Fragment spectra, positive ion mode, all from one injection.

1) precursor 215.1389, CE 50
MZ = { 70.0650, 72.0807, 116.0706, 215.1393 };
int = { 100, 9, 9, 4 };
assignment = ["C4H8N+ pyrrolinium (proline/pyrrolidine immonium)", "C4H10N+ valine immonium", "C5H10NO2+ from *NC(C(=O)O)C(C)C", "C10H19N2O3+ precursor"]
ID: [M+H]+ of H-Pro-Val-OH (C10H18N2O3); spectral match. C(=O)(O)C(NC(=O)C1CCCN1)C(C)C. Class: Organic acids and derivatives / Carboxylic acids and derivatives. RT 273 s.

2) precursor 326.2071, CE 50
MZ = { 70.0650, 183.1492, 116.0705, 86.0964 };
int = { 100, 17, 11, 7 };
assignment = ["C4H8N+", "C10H19N2O+", "C5H10NO2+", "C5H12N+"]
ID: Likely formula C16H27N3O4 ([M+H]+, ion C16H28N3O4+). RT 273 s.
Chance of each structure for C16H27N3O4 [M+H]+: Pro-Ile-Pro, CCC(C)C(NC(=O)C1CCCN1)C(=O)N1CCCC1C(=O)O, p=16%; Ile-Pro-Pro, CCC(C)C(N)C(=O)N1CCCC1C(=O)N1CCCC1C(=O)O, p=8%; Pro-Leu-Pro, CC(C)CC(NC(=O)C1CCCN1)C(=O)N1CCCC1C(=O)O, p=7%; not listed, p=69%

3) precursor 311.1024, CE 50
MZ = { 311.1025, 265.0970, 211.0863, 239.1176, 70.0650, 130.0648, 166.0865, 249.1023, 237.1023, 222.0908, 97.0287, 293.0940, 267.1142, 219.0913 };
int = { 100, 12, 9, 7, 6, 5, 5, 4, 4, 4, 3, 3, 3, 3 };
assignment = ["C17H15N2O4+ precursor", "C16H13N2O2+ (CH2O2 lost)", "C13H11N2O+", "C15H15N2O+ (C2O3 lost)", "C4H8N+", "C9H8N+", "", "C16H13N2O+ (CH2O3 lost)", "C15H13N2O+ (C2H2O3 lost)", "C15H12NO+ (C2H3NO3 lost)", "C5H5O2+", "", "", "C15H11N2+ (C2H4O4 lost)"]
ID: Likely formula C17H14N2O4 ([M+H]+, ion C17H15N2O4+). RT 273 s.

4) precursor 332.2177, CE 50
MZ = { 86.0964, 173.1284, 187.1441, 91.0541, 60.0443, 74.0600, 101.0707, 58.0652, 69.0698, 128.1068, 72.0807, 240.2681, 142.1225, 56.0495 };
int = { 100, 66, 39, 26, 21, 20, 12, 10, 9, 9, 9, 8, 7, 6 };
assignment = ["C5H12N+", "C8H17N2O2+", "C9H19N2O2+", "C7H7+", "C2H6NO+", "C3H8NO+", "C4H9N2O+", "C3H8N+", "C5H9+", "C7H14NO+", "C4H10N+", "", "C8H16NO+", "C3H6N+"]
ID: Likely formula C15H29N3O5 ([M+H]+, ion C15H30N3O5+). Likely class: Carboxylic acids and derivatives. RT 273 s.

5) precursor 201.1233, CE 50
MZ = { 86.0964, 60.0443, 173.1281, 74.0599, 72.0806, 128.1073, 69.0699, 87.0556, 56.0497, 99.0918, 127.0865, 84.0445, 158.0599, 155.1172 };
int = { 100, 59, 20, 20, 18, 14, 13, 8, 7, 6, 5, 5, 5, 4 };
assignment = ["C5H12N+", "C2H6NO+", "C8H17N2O2+ (CO lost)", "C3H8NO+", "C4H10N+", "C7H14NO+ (C2H3NO2 lost)", "C5H9+", "C3H7N2O+", "C3H6N+", "C5H11N2+", "C6H11N2O+ (C3H6O2 lost)", "C4H6NO+", "", "C8H15N2O+ (CH2O2 lost)"]
ID: Composition C9H17N2O3+; not identified further. Likely class: Carboxylic acids and derivatives. RT 273 s.

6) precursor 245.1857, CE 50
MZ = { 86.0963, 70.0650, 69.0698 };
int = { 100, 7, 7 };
assignment = ["C5H12N+", "C4H8N+", "C5H9+"]
ID: Composition C12H25N2O3+; not identified further. Likely class: Carboxylic acids and derivatives. RT 273 s.

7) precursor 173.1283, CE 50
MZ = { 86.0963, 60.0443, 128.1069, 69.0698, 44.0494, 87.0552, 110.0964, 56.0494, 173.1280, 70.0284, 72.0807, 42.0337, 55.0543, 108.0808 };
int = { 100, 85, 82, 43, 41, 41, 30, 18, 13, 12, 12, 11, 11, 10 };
assignment = ["C5H12N+ (C3H5NO2 lost)", "C2H6NO+", "C7H14NO+ (CH3NO lost)", "C5H9+", "C2H6N+", "C3H7N2O+ (C5H10O lost)", "C7H12N+ (CH5NO2 lost)", "C3H6N+", "C8H17N2O2+ precursor", "C3H4NO+", "C4H10N+", "C2H4N+", "C4H7+", "C7H10N+ (CH7NO2 lost)"]
ID: Composition C8H17N2O2+; not identified further. RT 273 s.

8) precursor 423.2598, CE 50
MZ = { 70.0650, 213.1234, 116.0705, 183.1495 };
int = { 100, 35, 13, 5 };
assignment = ["C4H8N+", "C10H17N2O3+", "C5H10NO2+", "C10H19N2O+"]
ID: Likely formula C21H34N4O5 ([M+H]+, ion C21H35N4O5+). Likely class: Polypeptides. RT 274 s.
Chance of each structure for C21H34N4O5 [M+H]+: CC(C)CC(NC(=O)C1CCCN1)C(=O)N1CCCC1C(=O)N1CCCC1C(=O)O (in silico), p=7%; CCC(C)C(NC(=O)C1CCCN1)C(=O)N1CCCC1C(=O)N1CCCC1C(=O)O (in silico), p=6%; not listed, p=87%

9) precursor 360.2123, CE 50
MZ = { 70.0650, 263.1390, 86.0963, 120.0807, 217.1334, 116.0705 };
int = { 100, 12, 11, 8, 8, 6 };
assignment = ["C4H8N+", "C14H19N2O3+ (C2H11NO3 lost)", "C5H12N+", "C8H10N+", "C13H17N2O+", "C5H10NO2+"]
ID: Likely formula C16H29N3O6 ([M+H]+, ion C16H30N3O6+). RT 274 s.

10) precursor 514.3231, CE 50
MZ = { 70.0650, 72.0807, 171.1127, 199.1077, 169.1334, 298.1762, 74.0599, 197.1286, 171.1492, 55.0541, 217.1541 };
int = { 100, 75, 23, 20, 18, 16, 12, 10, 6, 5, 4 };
assignment = ["C4H8N+", "C4H10N+", "C8H15N2O2+", "C9H15N2O3+", "C9H17N2O+", "C14H24N3O4+", "C3H8NO+", "C10H17N2O2+", "C9H19N2O+", "C4H7+", "C10H21N2O3+"]
ID: Likely formula C24H43N5O7 ([M+H]+, ion C24H44N5O7+). Likely class: Polypeptides. RT 274 s.
Chance of each structure for C24H43N5O7 [M+H]+: CC(C)C(NC(=O)C(NC(=O)C(NC(=O)C1CCCN1C(=O)C(N)C(C)O)C(C)C)C(C)C)C(=O)O (in silico), p=22%; not listed, p=78%

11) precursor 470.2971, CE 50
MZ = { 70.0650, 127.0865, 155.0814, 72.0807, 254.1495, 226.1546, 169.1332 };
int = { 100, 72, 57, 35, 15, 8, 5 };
assignment = ["C4H8N+", "C6H11N2O+", "C7H11N2O2+", "C4H10N+", "C12H20N3O3+", "C11H20N3O2+", "C9H17N2O+"]
ID: Likely formula C22H39N5O6 ([M+H]+, ion C22H40N5O6+). Likely class: Polypeptides. RT 274 s.
Chance of each structure for C22H39N5O6 [M+H]+: CC(C)C(NC(=O)C(NC(=O)C(NC(=O)C1CCCN1C(=O)CN)C(C)C)C(C)C)C(=O)O (in silico), p=21%; not listed, p=79%

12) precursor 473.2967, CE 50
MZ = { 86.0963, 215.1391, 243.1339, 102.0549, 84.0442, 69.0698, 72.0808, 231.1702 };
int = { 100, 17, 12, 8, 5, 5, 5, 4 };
assignment = ["C5H12N+", "C10H19N2O3+", "C11H19N2O4+", "C4H8NO2+", "C4H6NO+", "C5H9+", "C4H10N+", "C11H23N2O3+"]
ID: Composition C22H41N4O7+; not identified further. RT 274 s.

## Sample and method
Species: Escherichia coli
Instrument: Thermo Orbitrap Exploris 240
Dose: 4x MIC
Time: 0 h
Material: culture supernatant
Strain: clinical isolate
Data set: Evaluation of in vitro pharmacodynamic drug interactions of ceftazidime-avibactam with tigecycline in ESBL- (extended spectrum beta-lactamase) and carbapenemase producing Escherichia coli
